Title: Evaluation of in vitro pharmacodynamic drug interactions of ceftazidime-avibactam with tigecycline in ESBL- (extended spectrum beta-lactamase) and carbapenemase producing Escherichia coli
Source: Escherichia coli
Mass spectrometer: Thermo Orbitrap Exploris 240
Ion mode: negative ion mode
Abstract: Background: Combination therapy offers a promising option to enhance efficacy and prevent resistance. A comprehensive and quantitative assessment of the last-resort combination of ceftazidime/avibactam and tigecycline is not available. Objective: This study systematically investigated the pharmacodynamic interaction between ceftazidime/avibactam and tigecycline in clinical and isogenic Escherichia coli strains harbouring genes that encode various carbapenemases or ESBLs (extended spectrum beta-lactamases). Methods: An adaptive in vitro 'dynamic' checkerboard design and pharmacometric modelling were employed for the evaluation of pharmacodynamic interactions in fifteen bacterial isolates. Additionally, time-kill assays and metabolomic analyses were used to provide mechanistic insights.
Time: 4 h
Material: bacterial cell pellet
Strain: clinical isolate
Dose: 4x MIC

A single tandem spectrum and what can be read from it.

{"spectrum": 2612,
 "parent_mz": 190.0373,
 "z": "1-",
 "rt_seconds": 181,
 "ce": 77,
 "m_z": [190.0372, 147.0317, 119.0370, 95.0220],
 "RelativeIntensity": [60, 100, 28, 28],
 "label": ["C7H4N5O2- (precursor)", "", "C5H3N4- (C2HNO2 lost)", ""]}
Assignment: Likely formula C7H5N5O2 ([M-H]-, ion C7H4N5O2-).
Ranked candidates for C7H5N5O2 [M-H]-: 2-amino-4-oxo-1H-pteridine-6-carbaldehyde, Nc1nc(=O)c2nc(C=O)cnc2[nH]1 (0.43); 3,4-dihydro-1H-imidazo[1,2-a]purine-2,9-dione, O=c1[nH]c2[nH]c3nccn3c(=O)c2[nH]1 (0.07); N#CC1C=NC2=NC(N)=NC(=O)C21O (in silico) (0.03); not listed (0.47)
